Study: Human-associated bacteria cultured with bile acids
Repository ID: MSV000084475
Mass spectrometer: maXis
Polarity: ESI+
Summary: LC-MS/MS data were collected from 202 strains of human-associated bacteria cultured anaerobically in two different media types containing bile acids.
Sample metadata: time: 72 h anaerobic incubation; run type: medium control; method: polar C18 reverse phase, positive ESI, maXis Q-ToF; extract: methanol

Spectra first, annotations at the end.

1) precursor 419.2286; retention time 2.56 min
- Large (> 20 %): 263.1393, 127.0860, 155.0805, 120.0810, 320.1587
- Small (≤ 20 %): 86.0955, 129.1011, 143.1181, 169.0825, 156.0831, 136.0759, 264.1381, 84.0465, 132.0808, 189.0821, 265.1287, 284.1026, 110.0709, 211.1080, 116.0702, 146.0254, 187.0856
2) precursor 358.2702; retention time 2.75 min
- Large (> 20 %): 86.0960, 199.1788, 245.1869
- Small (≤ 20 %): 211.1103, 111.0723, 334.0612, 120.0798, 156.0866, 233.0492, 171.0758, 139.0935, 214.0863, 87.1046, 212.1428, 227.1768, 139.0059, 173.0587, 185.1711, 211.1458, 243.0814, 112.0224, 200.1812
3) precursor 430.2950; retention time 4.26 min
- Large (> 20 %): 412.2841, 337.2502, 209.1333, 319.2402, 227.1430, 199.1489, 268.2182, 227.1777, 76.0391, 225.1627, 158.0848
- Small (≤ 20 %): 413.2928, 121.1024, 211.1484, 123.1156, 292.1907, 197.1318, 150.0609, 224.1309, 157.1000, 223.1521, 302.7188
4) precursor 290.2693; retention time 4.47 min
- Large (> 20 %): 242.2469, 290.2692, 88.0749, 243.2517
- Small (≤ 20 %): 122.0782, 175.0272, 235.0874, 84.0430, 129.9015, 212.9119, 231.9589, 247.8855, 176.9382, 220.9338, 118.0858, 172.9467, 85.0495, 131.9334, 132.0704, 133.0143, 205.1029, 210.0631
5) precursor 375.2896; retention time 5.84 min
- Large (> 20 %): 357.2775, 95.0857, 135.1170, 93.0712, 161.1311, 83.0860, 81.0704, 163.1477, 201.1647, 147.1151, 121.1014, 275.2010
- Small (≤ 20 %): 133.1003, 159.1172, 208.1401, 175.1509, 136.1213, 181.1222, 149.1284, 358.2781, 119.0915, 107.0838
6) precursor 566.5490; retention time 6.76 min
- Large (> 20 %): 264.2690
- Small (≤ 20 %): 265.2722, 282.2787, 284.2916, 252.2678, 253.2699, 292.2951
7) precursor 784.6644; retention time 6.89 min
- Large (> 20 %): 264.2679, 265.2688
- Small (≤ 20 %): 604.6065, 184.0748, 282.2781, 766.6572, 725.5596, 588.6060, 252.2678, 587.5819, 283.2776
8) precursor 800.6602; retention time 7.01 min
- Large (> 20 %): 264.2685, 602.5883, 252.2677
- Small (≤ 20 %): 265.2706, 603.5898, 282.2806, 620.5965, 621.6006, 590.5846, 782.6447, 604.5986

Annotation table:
1 (419.2286): Ion C21H31N4O5+, likely [M+H]+ of C21H30N4O5; structure open. Likely class: Polypeptides. Confidence 0.94.
Peak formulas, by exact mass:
m/z 86.0955 C5H12N+
m/z 110.0709 C5H8N3+
m/z 116.0702 C5H10NO2+
m/z 120.0810 C8H10N+
m/z 127.0860 C6H11N2O+
m/z 132.0808 C9H10N+
m/z 136.0759 C8H10NO+
m/z 143.1181 C7H15N2O+
m/z 155.0805 C7H11N2O2+
m/z 169.0825 C4H13N2O5+
m/z 187.0856 C11H11N2O+
m/z 211.1080 C10H15N2O3+
m/z 263.1393 C14H19N2O3+ (C7H12N2O2 lost)
m/z 264.1381 C18H18NO+ (C3H13N3O4 lost)
m/z 265.1287 C12H17N4O3+ (C9H14O2 lost)
m/z 320.1587 C16H22N3O4+ (C5H9NO lost)
Ranked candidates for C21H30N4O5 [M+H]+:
0.19 CC(C)C(N)C(=O)NCC(=O)N1CCCC1C(=O)NC(Cc1ccccc1)C(=O)O (in silico)
0.81 none of these
2 (358.2702): Composition C18H36N3O4+; not identified further. Confidence 0.97.
Peak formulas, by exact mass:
m/z 86.0960 C5H12N+
m/z 120.0798 C8H10N+
m/z 171.0758 C7H11N2O3+ (C11H25NO lost)
m/z 212.1428 C15H18N+ (C3H18N2O4 lost)
m/z 245.1869 C12H25N2O3+ (C6H11NO lost)
Ranked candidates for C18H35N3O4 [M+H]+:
0.30 Leu-leu-leu, CC(C)CC(N)C(=O)NC(CC(C)C)C(=O)NC(CC(C)C)C(=O)O
0.09 Ile-Ile-Ile, CCC(C)C(N)C(=O)NC(C(=O)NC(C(=O)O)C(C)CC)C(C)CC
0.05 Ile-Ile-Leu, CCC(C)C(N)C(=O)NC(C(=O)NC(CC(C)C)C(=O)O)C(C)CC
0.05 Ile-Leu-Leu, CCC(C)C(N)C(=O)NC(CC(C)C)C(=O)NC(CC(C)C)C(=O)O
0.04 Leu-Ile-Ile, CCC(C)C(NC(=O)C(NC(=O)C(N)CC(C)C)C(C)CC)C(=O)O
0.47 none of these
3 (430.2950): Composition C26H40NO4+; not identified further. Confidence 1.00.
Peak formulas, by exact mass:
m/z 76.0391 C2H6NO2+
m/z 197.1318 C15H17+
m/z 199.1489 C15H19+
m/z 209.1333 C16H17+
m/z 211.1484 C16H19+
m/z 225.1627 C17H21+
m/z 227.1430 C16H19O+
m/z 268.2182 C20H28+•
m/z 292.1907 C17H26NO3+ (C9H14O lost)
m/z 319.2402 C24H31+ (C2H9NO4 lost)
m/z 412.2841 C26H38NO3+ (H2O lost)
m/z 413.2928 C26H39NO3+•
4 (290.2693): Composition C16H36NO3+; not identified further.
Peak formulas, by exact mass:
m/z 88.0749 C4H10NO+
m/z 118.0858 C5H12NO2+ (C11H24O lost)
m/z 242.2469 C15H32NO+ (CH4O2 lost)
m/z 290.2692 C16H36NO3+ (precursor)
5 (375.2896): Composition C24H39O3+; not identified further. Likely class: Steroids and steroid derivatives.
Peak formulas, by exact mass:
m/z 81.0704 C6H9+
m/z 83.0860 C6H11+
m/z 95.0857 C7H11+
m/z 121.1014 C9H13+
m/z 133.1003 C10H13+
m/z 135.1170 C10H15+
m/z 159.1172 C12H15+
m/z 163.1477 C12H19+
m/z 181.1222 C11H17O2+ (C13H22O lost)
m/z 201.1647 C15H21+ (C9H18O3 lost)
m/z 275.2010 C18H27O2+ (C6H12O lost)
m/z 357.2775 C24H37O2+ (H2O lost)
6 (566.5490): [M+H]+ of Cer 18:1;O2/18:0, C36H71NO3 (rule-based lipid annotation).
Peak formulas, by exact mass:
m/z 252.2678 C17H34N+
m/z 264.2690 C18H34N+
m/z 282.2787 C18H36NO+
7 (784.6644): hexosylceramide; HexCer 18:1;O2/22:0; C46H89NO8; [M+H]+.
Peak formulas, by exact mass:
m/z 252.2678 C17H34N+
m/z 264.2679 C18H34N+
m/z 282.2781 C18H36NO+
m/z 588.6060 C40H78NO+ (C6H12O7 lost)
m/z 766.6572 C46H88NO7+ (H2O lost)
8 (800.6602): Ion C46H90NO9+, likely [M+H]+ of C46H89NO9; structure open.
Peak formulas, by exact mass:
m/z 252.2677 C17H34N+
m/z 264.2685 C18H34N+
m/z 282.2806 C18H36NO+
m/z 590.5846 C39H76NO2+
m/z 602.5883 C40H76NO2+ (C6H14O7 lost)
m/z 603.5898 C44H75+ (C2H15NO9 lost)
m/z 620.5965 C40H78NO3+ (C6H12O6 lost)
